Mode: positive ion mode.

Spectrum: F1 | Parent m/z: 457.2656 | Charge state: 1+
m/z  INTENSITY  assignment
130.057  2
148.061  7  C5H10NO4+
185.165  12  C10H21N2O+
186.170  3
203.104  6  C8H15N2O4+
213.165  3
227.101  2
244.134  3
245.071  2
245.114  100  C10H17N2O5+
246.116  12
358.203  2
$$$$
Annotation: Ion formula C21H37N4O7+; adduct and structure open. Estimated probability 1.00. RT = 134 s

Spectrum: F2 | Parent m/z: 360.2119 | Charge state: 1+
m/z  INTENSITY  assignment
110.073  8
129.101  10  C6H13N2O+
132.104  15
141.104  12  C7H13N2O+
156.105  10
157.137  7
166.089  12
183.114  31  C9H15N2O2+
185.110  6
187.111  14
201.124  100  C9H17N2O3+
202.129  10
212.091  33  C10H14NO4+
228.133  7  C10H18N3O3+
229.117  45  C10H17N2O4+
230.122  7
247.129  42  C10H19N2O5+
263.139  9  C14H19N2O3+
$$$$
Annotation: C16H30N3O6+; most likely C16H29N3O6 as [M+H]+. No structure assigned. Estimated probability 0.93. RT = 175 s

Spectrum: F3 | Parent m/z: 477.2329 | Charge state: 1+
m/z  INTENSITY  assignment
110.073  5
120.083  13
155.084  5
159.093  6  C10H11N2+
166.088  7  C9H12NO2+
167.081  5  C8H11N2O2+
169.101  7  C13H13+
171.149  5  C9H19N2O+
185.054  5
185.093  24  C8H13N2O3+
186.096  5
187.108  22  C8H15N2O3+
212.103  6  C9H14N3O3+
213.089  10
213.117  5
215.104  6  C9H15N2O4+
263.139  100  C14H19N2O3+
264.141  22
$$$$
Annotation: C23H33N4O7+; most likely C23H32N4O7 as [M+H]+. No structure assigned. Likely class: Carboxylic acids and derivatives. Estimated probability 0.95. RT = 178 s.
Chance of each structure for C23H32N4O7 [M+H]+: CC(C)C(N)C(=O)NC(CC(=O)O)C(=O)N1CCCC1C(=O)NC(Cc1ccccc1)C(=O)O (in silico) (0.09); CC(C)C(NC(=O)C(N)CC(=O)O)C(=O)N1CCCC1C(=O)NC(Cc1ccccc1)C(=O)O (in silico) (0.05); other (0.86)

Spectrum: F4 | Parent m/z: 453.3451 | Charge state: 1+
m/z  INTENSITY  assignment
96.079  11
113.110  12
114.092  48  C6H12NO+
115.096  10
129.103  12  C6H13N2O+
208.176  12
209.166  91  C12H21N2O+
210.171  18
226.191  51  C12H24N3O+
227.176  33  C12H23N2O2+
228.158  41
281.149  23  C14H21N2O4+
291.134  10
322.248  61  C18H32N3O2+
340.264  17  C23H34NO+
435.332  100  C24H43N4O3+
436.330  16
453.345  76  C24H45N4O4+ (precursor)
$$$$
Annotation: Ion formula C24H45N4O4+; adduct and structure open. Likely class: Lactams. Estimated probability 0.99. RT = 183 s

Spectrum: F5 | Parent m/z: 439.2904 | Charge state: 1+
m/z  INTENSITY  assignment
98.064  12
120.083  7
126.056  12  C6H8NO2+
129.106  6
170.061  5  C11H8NO+
177.103  4  C10H13N2O+
183.152  27
184.150  5
195.113  7  C10H15N2O2+
211.146  12  C11H19N2O2+
212.143  5  C15H18N+
213.123  5  C10H17N2O3+
229.154  100  C11H21N2O3+
230.159  13
244.164  6  C11H22N3O3+
308.191  4
326.208  46  C16H28N3O4+
327.206  11
$$$$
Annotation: C22H39N4O5+; most likely C22H38N4O5 as [M+H]+. No structure assigned. Likely class: Polypeptides. Estimated probability 0.95. RT = 187 s.
Chance of each structure for C22H38N4O5 [M+H]+: CC(C)CC(N)C(=O)N1CCCC1C(=O)N1CCCC1C(=O)NC(CC(C)C)C(=O)O (0.13); CCC(C)C(N)C(=O)N1CCCC1C(=O)N1CCCC1C(=O)NC(CC(C)C)C(=O)O (in silico) (0.06); CCC(C)C(N)C(=O)N1CCCC1C(=O)N1CCCC1C(=O)NC(C(=O)O)C(C)CC (in silico) (0.05); CCC(C)C(NC(=O)C1CCCN1C(=O)C1CCCN1C(=O)C(N)CC(C)C)C(=O)O (in silico) (0.04); other (0.72)

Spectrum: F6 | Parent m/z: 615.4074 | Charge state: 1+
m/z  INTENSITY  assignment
132.103  12  C6H14NO2+
159.078  21  C6H11N2O3+
171.112  19  C8H15N2O2+
185.165  99  C10H21N2O+
186.168  11
213.160  100  C11H21N2O2+
214.165  13
215.141  22  C10H19N2O3+
226.155  10  C11H20N3O2+
233.151  31
254.147  13  C7H20N5O5+
270.182  8  C13H24N3O3+
272.160  56  C12H22N3O4+
273.164  10
290.169  18
385.245  24
386.244  6  C17H32N5O5+
403.253  9
$$$$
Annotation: C29H55N6O8+; most likely C29H54N6O8 as [M+H]+. No structure assigned. Likely class: Carboxylic acids and derivatives. Estimated probability 0.98. RT = 208 s

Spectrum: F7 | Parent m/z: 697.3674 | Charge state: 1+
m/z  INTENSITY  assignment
141.104  7  C7H13N2O+
169.099  28  C8H13N2O2+
186.090  3
200.138  4
205.096  4
255.150  3
283.140  100
284.143  22
302.149  46
303.151  8
368.230  27
369.226  7
379.200  4
380.193  3
396.226  24
397.226  4
679.526  4
697.364  4  C34H49N8O8+ (precursor)
$$$$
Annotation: C34H49N8O8+; most likely C34H48N8O8 as [M+H]+. No structure assigned. Likely class: Polypeptides. Estimated probability 0.97. RT = 208 s.
Chance of each structure for C34H48N8O8 [M+H]+: CCC(C)C(NC(=O)C(CC(N)=O)NC(=O)C(C)NC(=O)C1CCCN1)C(=O)N1CCCC1C(=O)NC(Cc1c[nH]c2ccccc12)C(=O)O (in silico) (0.17); other (0.83)

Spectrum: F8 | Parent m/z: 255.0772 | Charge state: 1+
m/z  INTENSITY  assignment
134.008  2
154.068  9
181.077  71  C12H9N2+
182.080  9
209.073  24  C13H9N2O+
210.079  5
227.081  100  C13H11N2O2+
228.081  12
$$$$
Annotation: C14H11N2O3+; most likely C14H10N2O3 as [M+H]+. No structure assigned. Estimated probability 0.99. RT = 256 s.
Chance of each structure for C14H10N2O3 [M+H]+: 9H-Pyrido(3,4-b)indole-3-carboxylic acid, 1-acetyl-, CC(=O)c1nc(C(=O)O)cc2c1[nH]c1ccccc12 (0.15); O=C(O)c1cc2c([nH]c3ccccc32)c(C=CO)n1 (in silico) (0.10); other (0.75)

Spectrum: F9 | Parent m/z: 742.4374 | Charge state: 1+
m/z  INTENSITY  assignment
101.074  11
102.058  16
115.088  20  C5H11N2O+
140.107  10
157.053  7  C5H6FN4O+
185.127  52
186.134  14
198.123  21
213.102  7
226.117  100
227.124  11  C16H16F+
244.142  7
309.156  16  C15H17N8+
328.161  8  C17H19FN5O+
419.109  9  C24H12FN6O+
440.239  7
644.016  9
734.408  7
$$$$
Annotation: Level 4: C44H52FN9O | [M+H]+. RT = 358 s

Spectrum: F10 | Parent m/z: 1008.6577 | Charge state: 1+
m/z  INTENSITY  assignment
201.125  31  C9H17N2O3+
227.176  66  C12H23N2O2+
229.117  34
245.184  32
324.217  42
328.189  45
342.208  32
437.298  54
441.269  86
455.305  42
550.390  32
554.352  40
568.393  50
569.399  26
667.471  28
685.454  100
686.448  36
1008.665  90  C51H90N7O13+ (precursor)
$$$$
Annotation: Ion formula C51H90N7O13+; adduct and structure open. Likely class: Peptidomimetics. Estimated probability 0.99. RT = 440 s

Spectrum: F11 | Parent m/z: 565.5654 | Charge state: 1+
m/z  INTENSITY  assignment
170.028  4
175.038  4
176.064  7
180.107  4
279.143  4
281.294  24  C18H37N2+
282.279  100  C18H36NO+
283.281  22
284.286  4
299.310  13
300.306  5
309.324  15
310.277  10  C19H36NO2+
310.309  80  C20H40NO+
311.313  33
327.335  20  C20H43N2O+
328.335  9
563.402  4
$$$$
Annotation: C36H73N2O2+; most likely C36H72N2O2 as [M+H]+. No structure assigned. Likely class: Fatty Acyls. Estimated probability 0.96. RT = 689 s.
Chance of each structure for C36H72N2O2 [M+H]+: N-[2-(hexadecanoylamino)ethyl]octadecanamide, CCCCCCCCCCCCCCCCCC(=O)NCCNC(=O)CCCCCCCCCCCCCCC (0.57); other (0.43)

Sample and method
Source: Bacillus subtilis
MS platform: maXis
Study design: Bacillus subtilis EA-CB0015 morphotype strains (ML, S, T, and the combined MLDT) were compared with the wild type. Intracellular and extracellular methanol-water extracts were profiled by LC-MS/MS to see how metabolite profiles differ between morphotypes.
Genotype: morphotype ML
Strain: EA-CB0015
Dataset: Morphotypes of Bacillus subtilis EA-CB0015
